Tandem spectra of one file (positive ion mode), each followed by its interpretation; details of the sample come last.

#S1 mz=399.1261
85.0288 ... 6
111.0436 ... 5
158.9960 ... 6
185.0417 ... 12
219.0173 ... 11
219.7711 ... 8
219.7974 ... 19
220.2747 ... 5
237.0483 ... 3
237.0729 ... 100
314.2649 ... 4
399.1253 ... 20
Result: Likely formula C16H24O10 ([M+Na]+, ion C16H24NaO10+). RT 0.3 min.
Possible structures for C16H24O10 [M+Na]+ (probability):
- loganic acid, CC1C(O)CC2C(C(=O)O)=COC(OC3OC(CO)C(O)C(O)C3O)C21 47%
- none of these 53%

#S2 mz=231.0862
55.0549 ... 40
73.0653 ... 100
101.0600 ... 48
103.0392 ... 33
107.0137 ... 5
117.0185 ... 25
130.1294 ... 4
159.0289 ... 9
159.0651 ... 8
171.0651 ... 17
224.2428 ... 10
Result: Best ion formula, uncertain: C10H15O6+. RT 0.8 min.

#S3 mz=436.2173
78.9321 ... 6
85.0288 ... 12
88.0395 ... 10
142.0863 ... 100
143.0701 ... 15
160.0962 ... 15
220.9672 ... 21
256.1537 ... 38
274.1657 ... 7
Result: The ion is C19H34NO10+. RT 1.9 min.

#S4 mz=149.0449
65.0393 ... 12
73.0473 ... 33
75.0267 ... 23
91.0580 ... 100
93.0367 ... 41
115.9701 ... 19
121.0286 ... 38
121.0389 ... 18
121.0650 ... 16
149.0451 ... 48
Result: No confident match or formula. RT 2.4 min.

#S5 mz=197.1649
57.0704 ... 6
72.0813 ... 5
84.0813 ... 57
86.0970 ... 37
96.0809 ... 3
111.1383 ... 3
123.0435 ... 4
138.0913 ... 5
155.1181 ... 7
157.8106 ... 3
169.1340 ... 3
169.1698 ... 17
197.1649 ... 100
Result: The ion is C11H21N2O+. RT 2.7 min.

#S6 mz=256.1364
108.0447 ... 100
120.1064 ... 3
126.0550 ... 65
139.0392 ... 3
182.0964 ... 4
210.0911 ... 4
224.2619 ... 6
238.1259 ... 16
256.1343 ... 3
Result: Ion C13H22NO2S+; neutral C13H21NO2S, RDBE 4; structure open. RT 2.7 min.

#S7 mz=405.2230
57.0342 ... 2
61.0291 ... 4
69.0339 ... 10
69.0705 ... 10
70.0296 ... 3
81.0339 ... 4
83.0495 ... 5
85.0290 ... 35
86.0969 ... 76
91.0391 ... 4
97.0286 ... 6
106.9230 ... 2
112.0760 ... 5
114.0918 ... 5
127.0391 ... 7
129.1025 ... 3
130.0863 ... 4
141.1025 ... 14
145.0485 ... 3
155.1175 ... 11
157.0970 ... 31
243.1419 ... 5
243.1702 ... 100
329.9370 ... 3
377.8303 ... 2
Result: Likely formula C18H32N2O8 ([M+H]+, ion C18H33N2O8+). RT 2.9 min.
Possible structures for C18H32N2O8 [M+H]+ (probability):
- CC(C)CC1NC(=O)C(CC(C)C)N(OC2OC(CO)C(O)C(O)C2O)C1=O 18%
- none of these 82%

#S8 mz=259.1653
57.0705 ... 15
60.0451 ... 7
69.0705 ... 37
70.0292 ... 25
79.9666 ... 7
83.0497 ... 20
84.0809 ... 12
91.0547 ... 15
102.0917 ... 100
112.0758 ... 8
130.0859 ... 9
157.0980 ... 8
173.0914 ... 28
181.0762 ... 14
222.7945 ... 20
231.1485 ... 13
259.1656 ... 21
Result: The ion is C12H23N2O4+. RT 2.9 min.
Possible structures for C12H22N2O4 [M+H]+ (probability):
- 1,4-dihydroxy-3,6-bis(2-methylpropyl)piperazine-2,5-dione, CC(C)CC1C(=O)N(O)C(CC(C)C)C(=O)N1O 14%
- 3,6-bis[(2R)-butan-2-yl]-1,4-dihydroxypiperazine-2,5-dione, CCC(C)C1C(=O)N(O)C(C(C)CC)C(=O)N1O 7%
- none of these 79%

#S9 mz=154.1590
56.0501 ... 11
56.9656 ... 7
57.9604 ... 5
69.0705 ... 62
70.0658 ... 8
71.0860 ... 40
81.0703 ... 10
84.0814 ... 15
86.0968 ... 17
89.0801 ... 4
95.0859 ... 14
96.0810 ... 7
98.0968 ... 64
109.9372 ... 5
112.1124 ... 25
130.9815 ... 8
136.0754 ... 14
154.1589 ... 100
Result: The ion is C10H20N+. RT 2.9 min.

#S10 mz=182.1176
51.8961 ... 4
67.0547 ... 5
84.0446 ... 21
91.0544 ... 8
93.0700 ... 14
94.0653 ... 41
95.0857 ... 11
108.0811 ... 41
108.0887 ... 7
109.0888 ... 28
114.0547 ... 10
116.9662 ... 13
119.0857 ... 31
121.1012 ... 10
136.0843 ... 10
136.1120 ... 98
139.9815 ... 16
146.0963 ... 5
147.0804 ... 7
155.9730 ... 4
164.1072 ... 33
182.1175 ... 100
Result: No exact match. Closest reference: 2-Hydroxy-N-phenylpropanamide, CC(O)C(=O)Nc1ccccc1 ([M+H]+ 166.0863), shifted by +16.0313 (+CH4). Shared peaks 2, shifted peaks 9. Ion C10H16NO2+, neutral C10H15NO2. The scaffold is a hypothesis. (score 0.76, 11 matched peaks). RT 4.3 min.

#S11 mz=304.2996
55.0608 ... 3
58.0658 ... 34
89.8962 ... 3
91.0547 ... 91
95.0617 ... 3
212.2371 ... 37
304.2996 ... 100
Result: The ion is C21H38N+. Likely class: Benzene and substituted derivatives. RT 4.9 min.

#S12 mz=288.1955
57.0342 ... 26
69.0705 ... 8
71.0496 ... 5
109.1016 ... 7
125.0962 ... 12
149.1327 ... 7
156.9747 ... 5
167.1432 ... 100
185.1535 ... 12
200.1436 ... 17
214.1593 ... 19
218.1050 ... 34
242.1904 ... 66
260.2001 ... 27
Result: The ion is C18H26NO2+. RT 5.3 min.

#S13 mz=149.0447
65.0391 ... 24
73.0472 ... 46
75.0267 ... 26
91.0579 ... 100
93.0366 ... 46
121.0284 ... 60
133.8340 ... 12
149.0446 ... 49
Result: Not annotated. RT 5.4 min.

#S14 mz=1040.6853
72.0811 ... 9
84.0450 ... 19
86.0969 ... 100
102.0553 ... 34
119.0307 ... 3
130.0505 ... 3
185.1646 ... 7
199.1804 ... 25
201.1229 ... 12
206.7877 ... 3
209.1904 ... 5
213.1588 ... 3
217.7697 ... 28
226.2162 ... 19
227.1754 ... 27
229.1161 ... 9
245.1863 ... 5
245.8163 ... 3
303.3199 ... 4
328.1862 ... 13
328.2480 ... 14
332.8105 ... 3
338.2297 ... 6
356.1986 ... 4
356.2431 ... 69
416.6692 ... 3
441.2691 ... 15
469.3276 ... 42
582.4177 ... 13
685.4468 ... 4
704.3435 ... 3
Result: The ion is C52H94N7O14+. Likely class: Carboxylic acids and derivatives. RT 6.0 min.

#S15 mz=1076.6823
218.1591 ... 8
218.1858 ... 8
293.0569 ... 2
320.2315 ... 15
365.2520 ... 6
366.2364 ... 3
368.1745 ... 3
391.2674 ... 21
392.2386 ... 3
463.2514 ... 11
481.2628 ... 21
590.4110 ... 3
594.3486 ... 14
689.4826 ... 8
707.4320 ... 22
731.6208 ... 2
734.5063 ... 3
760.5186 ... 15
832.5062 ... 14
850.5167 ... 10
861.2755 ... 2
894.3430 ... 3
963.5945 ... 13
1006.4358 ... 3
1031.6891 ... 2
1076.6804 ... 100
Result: The ion is C53H95N7NaO14+. Likely class: Carboxylic acids and derivatives. RT 6.0 min.

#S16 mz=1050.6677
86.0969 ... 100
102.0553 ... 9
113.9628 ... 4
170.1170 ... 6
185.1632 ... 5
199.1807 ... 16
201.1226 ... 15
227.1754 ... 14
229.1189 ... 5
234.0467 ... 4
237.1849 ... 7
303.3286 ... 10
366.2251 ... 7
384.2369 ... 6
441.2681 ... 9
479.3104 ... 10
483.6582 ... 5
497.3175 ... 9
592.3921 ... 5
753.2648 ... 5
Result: Likely formula C53H91N7O14 ([M+H]+, ion C53H92N7O14+). Likely class: Peptidomimetics. RT 6.1 min.

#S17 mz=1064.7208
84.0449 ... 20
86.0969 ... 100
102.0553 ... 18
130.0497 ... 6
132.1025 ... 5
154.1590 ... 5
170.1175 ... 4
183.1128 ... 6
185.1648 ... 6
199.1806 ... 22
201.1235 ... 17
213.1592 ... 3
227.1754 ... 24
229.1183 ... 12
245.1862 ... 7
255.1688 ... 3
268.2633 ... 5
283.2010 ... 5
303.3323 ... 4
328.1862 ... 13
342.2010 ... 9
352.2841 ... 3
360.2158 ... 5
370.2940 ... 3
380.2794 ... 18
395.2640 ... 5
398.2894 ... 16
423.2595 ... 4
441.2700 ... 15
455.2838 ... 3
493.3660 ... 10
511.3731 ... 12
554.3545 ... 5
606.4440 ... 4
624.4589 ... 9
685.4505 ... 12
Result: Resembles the [M+H]+ spectrum of Surfactin A (CC(C)CCCCCCCC1CC(=O)NC(CCC(=O)O)C(=O)NC(CC(C)C)C(=O)NC(CC(C)C)C(=O)NC(C(C)C)C(=O)NC(CC(=O)O)C(=O)NC(CC(C)C)C(=O)NC(CC(C)C)C(=O)O1, m/z 1008.6591); the precursor differs by +C4H8. 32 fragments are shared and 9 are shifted. Ion C55H98N7O13+, neutral C55H97N7O13. RT 6.4 min.

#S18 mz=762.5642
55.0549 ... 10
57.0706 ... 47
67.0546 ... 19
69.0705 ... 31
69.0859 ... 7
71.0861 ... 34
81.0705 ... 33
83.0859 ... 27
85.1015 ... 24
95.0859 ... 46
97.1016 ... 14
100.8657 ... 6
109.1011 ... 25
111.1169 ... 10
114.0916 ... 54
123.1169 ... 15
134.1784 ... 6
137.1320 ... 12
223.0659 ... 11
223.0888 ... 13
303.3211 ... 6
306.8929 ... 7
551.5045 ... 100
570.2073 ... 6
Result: Likely formula C41H80NO9P ([M+H]+, ion C41H81NO9P+). Likely class: Glycerophospholipids. RT 7.8 min.
Possible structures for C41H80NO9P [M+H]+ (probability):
- CCCCCCCCCCCCCCCC(=O)OCC(COP(=O)(O)OCCNC(=O)CCC)OC(=O)CCCCCCCCCCCCCCC 44%
- CCCCCCCCCCCCCCCCC(=O)OCC(COP(=O)(O)OCCNC(C)=O)OC(=O)CCCCCCCCCCCCCCCC 3%
- none of these 53%

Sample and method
Listed for the study as a whole: Botrytis cinerea, Bacillus subtilis
MS platform: Q Exactive HF
Method: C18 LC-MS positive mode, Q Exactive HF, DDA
Project: Botrytis-Bacillus - Interaction
Keywords: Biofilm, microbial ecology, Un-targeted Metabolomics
